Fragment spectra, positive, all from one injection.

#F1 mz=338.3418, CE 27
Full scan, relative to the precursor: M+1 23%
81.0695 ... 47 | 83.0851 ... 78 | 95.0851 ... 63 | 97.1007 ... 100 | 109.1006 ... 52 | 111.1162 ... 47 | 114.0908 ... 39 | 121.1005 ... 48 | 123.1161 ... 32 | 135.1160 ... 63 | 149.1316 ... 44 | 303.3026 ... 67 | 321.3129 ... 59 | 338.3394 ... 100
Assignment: Lipid FA 22:1 amide (C22H43NO, [M+H]+), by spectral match. Elutes at 424 s.
Assigned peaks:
- m/z 81.0695 C6H9+
- m/z 83.0851 C6H11+
- m/z 95.0851 C7H11+
- m/z 97.1007 C7H13+
- m/z 109.1006 C8H13+
- m/z 111.1162 C8H15+
- m/z 114.0908 C6H12NO+
- m/z 121.1005 C9H13+
- m/z 123.1161 C9H15+
- m/z 135.1160 C10H15+
- m/z 149.1316 C11H17+
- m/z 303.3026 C22H39+
- m/z 321.3129 C22H41O+
- m/z 338.3394 precursor

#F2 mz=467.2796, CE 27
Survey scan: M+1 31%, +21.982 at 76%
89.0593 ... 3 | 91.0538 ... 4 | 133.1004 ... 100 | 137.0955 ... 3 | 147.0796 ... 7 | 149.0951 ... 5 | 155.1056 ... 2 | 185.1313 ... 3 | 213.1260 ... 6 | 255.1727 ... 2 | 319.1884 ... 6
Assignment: Tentative composition C29H39O5+. Elutes at 349 s.
Assigned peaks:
- m/z 133.1004 C10H13+
- m/z 147.0796 C10H11O+
- m/z 149.0951 C10H13O+
- m/z 213.1260 C15H17O+
- m/z 319.1884 C19H27O4+

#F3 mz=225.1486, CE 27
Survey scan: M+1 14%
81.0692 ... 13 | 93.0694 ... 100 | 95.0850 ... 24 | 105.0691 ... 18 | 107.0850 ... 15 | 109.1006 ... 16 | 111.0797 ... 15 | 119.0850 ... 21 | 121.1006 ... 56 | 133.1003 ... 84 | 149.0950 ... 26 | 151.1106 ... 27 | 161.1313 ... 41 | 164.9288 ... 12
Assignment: The ion is C13H21O3+. Elutes at 349 s.
Assigned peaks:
- m/z 81.0692 C6H9+
- m/z 93.0694 C7H9+
- m/z 95.0850 C7H11+
- m/z 105.0691 C8H9+
- m/z 107.0850 C8H11+
- m/z 109.1006 C8H13+
- m/z 111.0797 C7H11O+
- m/z 119.0850 C9H11+
- m/z 121.1006 C9H13+
- m/z 133.1003 C10H13+
- m/z 149.0950 C10H13O+
- m/z 151.1106 C10H15O+
- m/z 161.1313 C12H17+

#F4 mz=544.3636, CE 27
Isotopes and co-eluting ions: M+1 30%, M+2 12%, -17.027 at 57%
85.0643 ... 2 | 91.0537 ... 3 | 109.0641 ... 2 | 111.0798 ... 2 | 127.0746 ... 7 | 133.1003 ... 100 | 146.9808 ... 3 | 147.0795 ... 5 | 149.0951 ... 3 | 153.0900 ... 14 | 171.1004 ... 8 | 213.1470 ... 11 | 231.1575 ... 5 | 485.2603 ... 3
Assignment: Tentative composition C32H50NO6+. Elutes at 361 s.
Assigned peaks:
- m/z 127.0746 C7H11O2+
- m/z 133.1003 C10H13+
- m/z 147.0795 C10H11O+
- m/z 153.0900 C9H13O2+
- m/z 171.1004 C9H15O3+
- m/z 213.1470 C12H21O3+
- m/z 231.1575 C12H23O4+

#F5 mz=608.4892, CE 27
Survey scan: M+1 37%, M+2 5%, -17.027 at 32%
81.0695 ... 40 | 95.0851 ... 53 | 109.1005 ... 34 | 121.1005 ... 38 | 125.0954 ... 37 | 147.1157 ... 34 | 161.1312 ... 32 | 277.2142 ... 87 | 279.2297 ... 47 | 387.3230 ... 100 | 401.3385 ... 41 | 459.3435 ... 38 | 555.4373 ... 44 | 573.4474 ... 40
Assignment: Tentative composition C36H66NO6+. This ion alone may not settle the call. Elutes at 415 s.
Assigned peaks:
- m/z 81.0695 C6H9+
- m/z 95.0851 C7H11+
- m/z 109.1005 C8H13+
- m/z 121.1005 C9H13+
- m/z 125.0954 C8H13O+
- m/z 147.1157 C11H15+
- m/z 161.1312 C12H17+
- m/z 277.2142 C18H29O2+
- m/z 279.2297 C18H31O2+
- m/z 387.3230 C26H43O2+
- m/z 401.3385 C27H45O2+
- m/z 555.4373 C36H59O4+
- m/z 573.4474 C36H61O5+

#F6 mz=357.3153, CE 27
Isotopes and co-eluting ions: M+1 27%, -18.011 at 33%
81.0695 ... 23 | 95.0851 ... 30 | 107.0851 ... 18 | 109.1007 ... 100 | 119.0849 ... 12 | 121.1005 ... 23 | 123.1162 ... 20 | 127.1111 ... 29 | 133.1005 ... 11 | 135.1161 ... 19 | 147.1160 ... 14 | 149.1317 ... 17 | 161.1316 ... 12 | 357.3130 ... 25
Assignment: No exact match. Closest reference: 24(S)-hydroxycholesterol, CC(C)C(O)CCC(C)C1CCC2C3CC=C4CC(O)CCC4(C)C3CCC12C ([M+H-H2O]+ 385.3465), shifted by -28.0313 (-C2H4). Ion formula C25H41O+. The link is tentative. Elutes at 428 s.
Assigned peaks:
- m/z 81.0695 C6H9+
- m/z 95.0851 C7H11+
- m/z 107.0851 C8H11+
- m/z 109.1007 C8H13+
- m/z 119.0849 C9H11+
- m/z 121.1005 C9H13+
- m/z 123.1162 C9H15+
- m/z 127.1111 C8H15O+
- m/z 133.1005 C10H13+
- m/z 135.1161 C10H15+
- m/z 147.1160 C11H15+
- m/z 149.1317 C11H17+
- m/z 161.1316 C12H17+
- m/z 357.3130 precursor

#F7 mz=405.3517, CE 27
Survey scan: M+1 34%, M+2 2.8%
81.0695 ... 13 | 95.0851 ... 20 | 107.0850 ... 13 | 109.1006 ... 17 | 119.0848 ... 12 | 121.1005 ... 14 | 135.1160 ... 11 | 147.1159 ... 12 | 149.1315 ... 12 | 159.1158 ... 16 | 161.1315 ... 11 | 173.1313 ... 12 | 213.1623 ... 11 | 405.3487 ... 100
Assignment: Tentative composition C30H45+. Elutes at 352 s.
Assigned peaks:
- m/z 81.0695 C6H9+
- m/z 95.0851 C7H11+
- m/z 107.0850 C8H11+
- m/z 109.1006 C8H13+
- m/z 119.0848 C9H11+
- m/z 121.1005 C9H13+
- m/z 135.1160 C10H15+
- m/z 147.1159 C11H15+
- m/z 149.1315 C11H17+
- m/z 159.1158 C12H15+
- m/z 161.1315 C12H17+
- m/z 173.1313 C13H17+
- m/z 213.1623 C16H21+
- m/z 405.3487 precursor

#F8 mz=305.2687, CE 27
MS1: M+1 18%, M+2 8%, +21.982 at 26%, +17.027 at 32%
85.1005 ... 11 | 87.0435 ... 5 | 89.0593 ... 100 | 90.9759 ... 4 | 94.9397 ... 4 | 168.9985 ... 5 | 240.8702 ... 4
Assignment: Likely formula C17H36O4 ([M+H]+, ion C17H37O4+). Elutes at 402 s.
Assigned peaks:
- m/z 85.1005 C6H13+
- m/z 87.0435 C4H7O2+
Structure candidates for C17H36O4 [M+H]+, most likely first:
- CCCCCCCCCCOCCOCCOCC(C)O (in silico), p=0.17
- CCCCCCCCCCOCCOCCOCCCO (in silico), p=0.03
- something else, p=0.80

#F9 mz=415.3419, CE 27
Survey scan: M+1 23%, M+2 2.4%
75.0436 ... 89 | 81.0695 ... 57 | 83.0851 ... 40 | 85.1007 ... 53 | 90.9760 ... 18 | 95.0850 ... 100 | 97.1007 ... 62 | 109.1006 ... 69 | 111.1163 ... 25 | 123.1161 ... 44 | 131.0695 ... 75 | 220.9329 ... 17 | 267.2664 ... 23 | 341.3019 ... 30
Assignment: The ion is C24H47O5+. Elutes at 414 s.
Assigned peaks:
- m/z 75.0436 C3H7O2+
- m/z 81.0695 C6H9+
- m/z 83.0851 C6H11+
- m/z 85.1007 C6H13+
- m/z 95.0850 C7H11+
- m/z 97.1007 C7H13+
- m/z 109.1006 C8H13+
- m/z 111.1163 C8H15+
- m/z 123.1161 C9H15+
- m/z 131.0695 C6H11O3+
- m/z 267.2664 C18H35O+

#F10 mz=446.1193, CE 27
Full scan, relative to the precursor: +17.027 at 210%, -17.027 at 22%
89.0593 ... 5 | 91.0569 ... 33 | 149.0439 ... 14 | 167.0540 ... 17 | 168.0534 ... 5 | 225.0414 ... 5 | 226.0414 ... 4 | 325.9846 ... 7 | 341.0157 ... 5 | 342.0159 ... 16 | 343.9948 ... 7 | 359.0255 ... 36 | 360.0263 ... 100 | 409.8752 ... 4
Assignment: No annotation. Elutes at 389 s.

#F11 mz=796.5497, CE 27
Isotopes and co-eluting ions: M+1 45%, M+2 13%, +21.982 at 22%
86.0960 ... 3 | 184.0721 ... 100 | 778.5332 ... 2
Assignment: Likely formula C44H78NO9P ([M+H]+, ion C44H79NO9P+). Elutes at 435 s.
Assigned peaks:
- m/z 184.0721 C5H15NO4P+

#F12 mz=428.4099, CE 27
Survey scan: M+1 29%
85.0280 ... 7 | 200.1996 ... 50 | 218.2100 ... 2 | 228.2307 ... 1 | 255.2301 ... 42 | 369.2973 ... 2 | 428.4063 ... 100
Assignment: Tentative composition C26H54NO3+. Elutes at 329 s.
Assigned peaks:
- m/z 85.0280 C4H5O2+
- m/z 200.1996 C12H26NO+
- m/z 255.2301 C16H31O2+
- m/z 428.4063 precursor

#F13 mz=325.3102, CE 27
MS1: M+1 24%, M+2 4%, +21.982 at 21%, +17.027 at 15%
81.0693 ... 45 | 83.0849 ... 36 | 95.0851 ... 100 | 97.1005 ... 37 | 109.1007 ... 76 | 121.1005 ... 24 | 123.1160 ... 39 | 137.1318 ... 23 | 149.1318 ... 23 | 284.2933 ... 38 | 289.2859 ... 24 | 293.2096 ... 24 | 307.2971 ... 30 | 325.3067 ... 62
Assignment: The ion is C21H41O2+. Elutes at 400 s.
Assigned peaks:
- m/z 81.0693 C6H9+
- m/z 83.0849 C6H11+
- m/z 95.0851 C7H11+
- m/z 97.1005 C7H13+
- m/z 109.1007 C8H13+
- m/z 121.1005 C9H13+
- m/z 123.1160 C9H15+
- m/z 137.1318 C10H17+
- m/z 149.1318 C11H17+
- m/z 307.2971 C21H39O+
- m/z 325.3067 precursor

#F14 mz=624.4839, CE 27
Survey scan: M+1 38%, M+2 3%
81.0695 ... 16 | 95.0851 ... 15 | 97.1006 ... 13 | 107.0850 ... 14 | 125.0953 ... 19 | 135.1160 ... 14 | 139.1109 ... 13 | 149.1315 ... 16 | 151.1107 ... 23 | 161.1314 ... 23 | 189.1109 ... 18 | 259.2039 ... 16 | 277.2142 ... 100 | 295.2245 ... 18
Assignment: Tentative composition C36H66NO7+. Elutes at 361 s.
Assigned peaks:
- m/z 81.0695 C6H9+
- m/z 95.0851 C7H11+
- m/z 97.1006 C7H13+
- m/z 107.0850 C8H11+
- m/z 125.0953 C8H13O+
- m/z 135.1160 C10H15+
- m/z 139.1109 C9H15O+
- m/z 149.1315 C11H17+
- m/z 151.1107 C10H15O+
- m/z 161.1314 C12H17+
- m/z 189.1109 C9H17O4+
- m/z 259.2039 C18H27O+
- m/z 277.2142 C18H29O2+
- m/z 295.2245 C18H31O3+

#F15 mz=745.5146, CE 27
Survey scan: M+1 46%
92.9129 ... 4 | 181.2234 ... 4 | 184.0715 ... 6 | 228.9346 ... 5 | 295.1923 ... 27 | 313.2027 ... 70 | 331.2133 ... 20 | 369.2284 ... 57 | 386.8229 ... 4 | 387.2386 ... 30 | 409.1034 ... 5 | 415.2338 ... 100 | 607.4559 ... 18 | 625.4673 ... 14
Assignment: No annotation. Elutes at 339 s.

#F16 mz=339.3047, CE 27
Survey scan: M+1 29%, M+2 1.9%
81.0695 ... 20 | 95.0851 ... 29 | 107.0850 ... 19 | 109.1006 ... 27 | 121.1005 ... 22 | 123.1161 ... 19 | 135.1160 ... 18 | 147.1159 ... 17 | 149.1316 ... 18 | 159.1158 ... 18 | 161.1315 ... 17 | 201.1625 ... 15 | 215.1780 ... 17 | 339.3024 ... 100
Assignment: Tentative composition C25H39+. Elutes at 429 s.
Assigned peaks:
- m/z 81.0695 C6H9+
- m/z 95.0851 C7H11+
- m/z 107.0850 C8H11+
- m/z 109.1006 C8H13+
- m/z 121.1005 C9H13+
- m/z 123.1161 C9H15+
- m/z 135.1160 C10H15+
- m/z 147.1159 C11H15+
- m/z 149.1316 C11H17+
- m/z 159.1158 C12H15+
- m/z 161.1315 C12H17+
- m/z 201.1625 C15H21+
- m/z 215.1780 C16H23+
- m/z 339.3024 precursor
Structure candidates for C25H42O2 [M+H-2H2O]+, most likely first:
- CC(=CCCC(C)C1CCC2(C)CC3(O)C(C)CCC3C(C)=CCC12)CO, p=0.11
- CC(=CCCC(C)C1(O)CCC(C)=CCC=C(C)CCC=C(C)CC1)CO, p=0.04
- something else, p=0.85

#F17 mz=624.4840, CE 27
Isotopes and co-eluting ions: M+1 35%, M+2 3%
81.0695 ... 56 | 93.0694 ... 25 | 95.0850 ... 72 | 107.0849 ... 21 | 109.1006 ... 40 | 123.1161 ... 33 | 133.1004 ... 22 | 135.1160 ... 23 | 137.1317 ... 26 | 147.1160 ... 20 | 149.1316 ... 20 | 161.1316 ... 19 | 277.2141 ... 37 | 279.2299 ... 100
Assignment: Tentative composition C36H66NO7+. Elutes at 432 s.
Assigned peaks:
- m/z 81.0695 C6H9+
- m/z 93.0694 C7H9+
- m/z 95.0850 C7H11+
- m/z 107.0849 C8H11+
- m/z 109.1006 C8H13+
- m/z 123.1161 C9H15+
- m/z 133.1004 C10H13+
- m/z 135.1160 C10H15+
- m/z 137.1317 C10H17+
- m/z 147.1160 C11H15+
- m/z 149.1316 C11H17+
- m/z 161.1316 C12H17+
- m/z 277.2141 C18H29O2+
- m/z 279.2299 C18H31O2+

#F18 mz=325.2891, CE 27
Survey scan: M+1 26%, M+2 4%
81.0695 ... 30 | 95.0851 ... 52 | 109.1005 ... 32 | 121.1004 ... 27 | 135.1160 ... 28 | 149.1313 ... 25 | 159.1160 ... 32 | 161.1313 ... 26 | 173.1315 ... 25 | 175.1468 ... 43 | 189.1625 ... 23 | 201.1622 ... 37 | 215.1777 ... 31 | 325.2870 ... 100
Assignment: The ion is C24H37+. Elutes at 357 s.
Assigned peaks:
- m/z 81.0695 C6H9+
- m/z 95.0851 C7H11+
- m/z 109.1005 C8H13+
- m/z 121.1004 C9H13+
- m/z 135.1160 C10H15+
- m/z 149.1313 C11H17+
- m/z 159.1160 C12H15+
- m/z 161.1313 C12H17+
- m/z 173.1315 C13H17+
- m/z 175.1468 C13H19+
- m/z 189.1625 C14H21+
- m/z 201.1622 C15H21+
- m/z 215.1777 C16H23+
- m/z 325.2870 precursor

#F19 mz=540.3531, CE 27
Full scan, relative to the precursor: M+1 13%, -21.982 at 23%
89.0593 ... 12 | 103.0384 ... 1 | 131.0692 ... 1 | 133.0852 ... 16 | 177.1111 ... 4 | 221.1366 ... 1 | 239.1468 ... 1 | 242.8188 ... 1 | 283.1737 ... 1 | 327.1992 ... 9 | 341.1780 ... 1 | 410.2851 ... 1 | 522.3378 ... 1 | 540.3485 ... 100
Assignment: The ion is best explained as C29H50NO8+. Elutes at 384 s.
Assigned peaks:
- m/z 103.0384 C4H7O3+
- m/z 239.1468 C10H23O6+
- m/z 283.1737 C12H27O7+
- m/z 327.1992 C14H31O8+
- m/z 540.3485 precursor

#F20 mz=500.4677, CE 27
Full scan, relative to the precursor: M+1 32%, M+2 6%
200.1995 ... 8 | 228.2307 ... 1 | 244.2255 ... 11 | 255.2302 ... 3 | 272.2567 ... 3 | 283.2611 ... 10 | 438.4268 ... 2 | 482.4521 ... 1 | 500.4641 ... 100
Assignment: Tentative composition C30H62NO4+. Elutes at 416 s.
Assigned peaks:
- m/z 200.1995 C12H26NO+
- m/z 228.2307 C14H30NO+
- m/z 244.2255 C14H30NO2+
- m/z 255.2302 C16H31O2+
- m/z 272.2567 C16H34NO2+
- m/z 283.2611 C18H35O2+
- m/z 438.4268 C28H56NO2+
- m/z 500.4641 precursor

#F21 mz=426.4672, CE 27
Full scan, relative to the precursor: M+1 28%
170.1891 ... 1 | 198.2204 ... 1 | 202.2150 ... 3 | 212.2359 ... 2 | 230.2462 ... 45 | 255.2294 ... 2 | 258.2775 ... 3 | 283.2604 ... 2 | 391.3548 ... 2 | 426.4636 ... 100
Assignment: The ion is C28H60NO+. Elutes at 423 s.
Assigned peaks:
- m/z 202.2150 C12H28NO+
- m/z 212.2359 C14H30N+
- m/z 230.2462 C14H32NO+
- m/z 258.2775 C16H36NO+
- m/z 426.4636 precursor

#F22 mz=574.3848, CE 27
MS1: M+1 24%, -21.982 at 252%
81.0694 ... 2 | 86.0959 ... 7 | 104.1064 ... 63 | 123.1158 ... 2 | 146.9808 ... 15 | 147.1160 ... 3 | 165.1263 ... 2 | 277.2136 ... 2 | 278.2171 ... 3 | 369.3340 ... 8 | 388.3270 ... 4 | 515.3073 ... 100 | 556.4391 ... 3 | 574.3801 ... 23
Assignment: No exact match. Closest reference: LPC 18:1 ([M+Na]+ 544.3374), shifted by +30.0470 (+C2H6). Likely C28H58NO7P, observed as [M+Na]+. The formula is firmer than the structure. Elutes at 423 s.
Assigned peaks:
- m/z 81.0694 C6H9+
- m/z 86.0959 C5H12N+
- m/z 104.1064 C5H14NO+
- m/z 146.9808 C2H5NaO4P+
- m/z 369.3340 C23H45O3+
- m/z 515.3073 C25H49NaO7P+
- m/z 574.3801 precursor

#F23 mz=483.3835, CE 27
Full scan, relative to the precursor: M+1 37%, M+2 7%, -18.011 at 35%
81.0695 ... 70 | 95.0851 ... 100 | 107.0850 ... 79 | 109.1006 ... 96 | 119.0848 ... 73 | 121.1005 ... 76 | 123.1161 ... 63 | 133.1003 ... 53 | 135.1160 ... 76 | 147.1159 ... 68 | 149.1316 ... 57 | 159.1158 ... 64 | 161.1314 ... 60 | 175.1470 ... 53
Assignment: Likely formula C32H50O3 ([M+H]+, ion C32H51O3+). Likely class: Prenol lipids. Elutes at 355 s.
Assigned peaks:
- m/z 81.0695 C6H9+
- m/z 95.0851 C7H11+
- m/z 107.0850 C8H11+
- m/z 109.1006 C8H13+
- m/z 119.0848 C9H11+
- m/z 121.1005 C9H13+
- m/z 123.1161 C9H15+
- m/z 133.1003 C10H13+
- m/z 135.1160 C10H15+
- m/z 147.1159 C11H15+
- m/z 149.1316 C11H17+
- m/z 159.1158 C12H15+
- m/z 161.1314 C12H17+
- m/z 175.1470 C13H19+

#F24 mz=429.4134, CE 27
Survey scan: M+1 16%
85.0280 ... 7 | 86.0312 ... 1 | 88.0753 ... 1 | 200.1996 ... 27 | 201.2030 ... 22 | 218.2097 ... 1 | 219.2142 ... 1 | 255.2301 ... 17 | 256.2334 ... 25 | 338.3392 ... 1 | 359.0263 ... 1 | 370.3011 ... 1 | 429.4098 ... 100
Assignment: Unassigned. Elutes at 346 s.

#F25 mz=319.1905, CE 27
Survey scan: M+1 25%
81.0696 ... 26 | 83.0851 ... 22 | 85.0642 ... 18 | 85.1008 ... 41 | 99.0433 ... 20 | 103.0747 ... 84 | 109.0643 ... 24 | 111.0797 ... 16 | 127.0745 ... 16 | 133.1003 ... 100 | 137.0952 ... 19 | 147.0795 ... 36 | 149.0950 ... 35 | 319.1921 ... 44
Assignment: Tentative composition C19H27O4+. Elutes at 350 s.
Assigned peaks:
- m/z 81.0696 C6H9+
- m/z 83.0851 C6H11+
- m/z 85.0642 C5H9O+
- m/z 85.1008 C6H13+
- m/z 99.0433 C5H7O2+
- m/z 103.0747 C5H11O2+
- m/z 109.0643 C7H9O+
- m/z 111.0797 C7H11O+
- m/z 127.0745 C7H11O2+
- m/z 133.1003 C10H13+
- m/z 137.0952 C9H13O+
- m/z 147.0795 C10H11O+
- m/z 149.0950 C10H13O+
- m/z 319.1921 precursor

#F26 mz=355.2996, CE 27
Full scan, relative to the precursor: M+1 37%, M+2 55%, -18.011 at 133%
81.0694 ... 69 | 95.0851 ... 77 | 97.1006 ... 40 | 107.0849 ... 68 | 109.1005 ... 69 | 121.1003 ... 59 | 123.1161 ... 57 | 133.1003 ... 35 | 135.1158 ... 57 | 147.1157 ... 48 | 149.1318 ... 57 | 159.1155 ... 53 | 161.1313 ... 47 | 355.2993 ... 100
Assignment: The ion is C25H39O+. Elutes at 360 s.
Assigned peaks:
- m/z 81.0694 C6H9+
- m/z 95.0851 C7H11+
- m/z 97.1006 C7H13+
- m/z 107.0849 C8H11+
- m/z 109.1005 C8H13+
- m/z 121.1003 C9H13+
- m/z 123.1161 C9H15+
- m/z 133.1003 C10H13+
- m/z 135.1158 C10H15+
- m/z 147.1157 C11H15+
- m/z 149.1318 C11H17+
- m/z 159.1155 C12H15+
- m/z 161.1313 C12H17+
- m/z 355.2993 precursor

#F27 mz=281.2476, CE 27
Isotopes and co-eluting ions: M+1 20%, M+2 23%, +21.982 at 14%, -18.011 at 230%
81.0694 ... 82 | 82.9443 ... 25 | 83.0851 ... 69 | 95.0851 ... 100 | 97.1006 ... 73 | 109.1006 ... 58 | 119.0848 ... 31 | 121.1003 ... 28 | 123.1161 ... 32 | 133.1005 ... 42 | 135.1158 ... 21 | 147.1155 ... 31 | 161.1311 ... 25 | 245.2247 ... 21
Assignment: The ion is C18H33O2+. Elutes at 344 s.
Assigned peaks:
- m/z 81.0694 C6H9+
- m/z 83.0851 C6H11+
- m/z 95.0851 C7H11+
- m/z 97.1006 C7H13+
- m/z 109.1006 C8H13+
- m/z 119.0848 C9H11+
- m/z 121.1003 C9H13+
- m/z 123.1161 C9H15+
- m/z 133.1005 C10H13+
- m/z 135.1158 C10H15+
- m/z 147.1155 C11H15+
- m/z 245.2247 C18H29+

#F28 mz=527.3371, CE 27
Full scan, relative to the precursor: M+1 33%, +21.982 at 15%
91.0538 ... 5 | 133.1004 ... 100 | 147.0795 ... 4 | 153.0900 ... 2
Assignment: Tentative composition C32H47O6+. Elutes at 412 s.
Assigned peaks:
- m/z 91.0538 C7H7+
- m/z 133.1004 C10H13+
- m/z 147.0795 C10H11O+

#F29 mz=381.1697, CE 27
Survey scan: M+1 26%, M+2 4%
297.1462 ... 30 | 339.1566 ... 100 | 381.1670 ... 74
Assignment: Tentative composition C23H25O5+. Elutes at 390 s.
Assigned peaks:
- m/z 297.1462 C19H21O3+
- m/z 339.1566 C21H23O4+
- m/z 381.1670 precursor

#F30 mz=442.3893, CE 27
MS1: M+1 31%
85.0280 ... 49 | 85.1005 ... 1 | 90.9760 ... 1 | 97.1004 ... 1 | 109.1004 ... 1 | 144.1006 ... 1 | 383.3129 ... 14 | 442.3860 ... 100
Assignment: Lipid: CAR 19:0 (C26H51NO4, [M+H]+). The spectrum gives chain length, not branching or attachment site. Elutes at 330 s.
Assigned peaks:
- m/z 85.0280 C4H5O2+
- m/z 383.3129 C23H43O4+
- m/z 442.3860 precursor

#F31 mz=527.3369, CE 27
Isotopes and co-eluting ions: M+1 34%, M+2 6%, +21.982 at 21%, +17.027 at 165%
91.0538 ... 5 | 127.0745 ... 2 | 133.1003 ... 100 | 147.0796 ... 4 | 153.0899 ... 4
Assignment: Likely formula C32H46O6 ([M+H]+, ion C32H47O6+). Elutes at 364 s.
Assigned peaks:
- m/z 91.0538 C7H7+
- m/z 133.1003 C10H13+
- m/z 153.0899 C9H13O2+

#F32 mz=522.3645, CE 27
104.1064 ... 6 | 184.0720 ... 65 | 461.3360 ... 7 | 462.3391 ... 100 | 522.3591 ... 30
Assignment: Not annotated. Elutes at 392 s.

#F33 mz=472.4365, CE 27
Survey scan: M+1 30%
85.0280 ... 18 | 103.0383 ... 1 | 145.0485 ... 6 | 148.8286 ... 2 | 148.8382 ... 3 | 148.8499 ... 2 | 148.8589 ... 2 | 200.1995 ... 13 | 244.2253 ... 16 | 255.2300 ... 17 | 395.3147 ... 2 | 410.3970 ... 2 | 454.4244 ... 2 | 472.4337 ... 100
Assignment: Best formula C28H57NO4 as [M+H]+; not identified further. Elutes at 325 s.
Assigned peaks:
- m/z 85.0280 C4H5O2+
- m/z 103.0383 C4H7O3+
- m/z 145.0485 C6H9O4+
- m/z 200.1995 C12H26NO+
- m/z 244.2253 C14H30NO2+
- m/z 255.2300 C16H31O2+
- m/z 410.3970 C26H52NO2+
- m/z 454.4244 C28H56NO3+
- m/z 472.4337 precursor

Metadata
Organism or sample type: Helicoverpa armigera
Mass spectrometer: Thermo Fusion Tribrid Orbitrap
Material: whole larvae
Medium: artificial diet
Treatment: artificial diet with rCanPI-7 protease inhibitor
Method: positive mode
Time: early response (0.5-6 h)
Sample: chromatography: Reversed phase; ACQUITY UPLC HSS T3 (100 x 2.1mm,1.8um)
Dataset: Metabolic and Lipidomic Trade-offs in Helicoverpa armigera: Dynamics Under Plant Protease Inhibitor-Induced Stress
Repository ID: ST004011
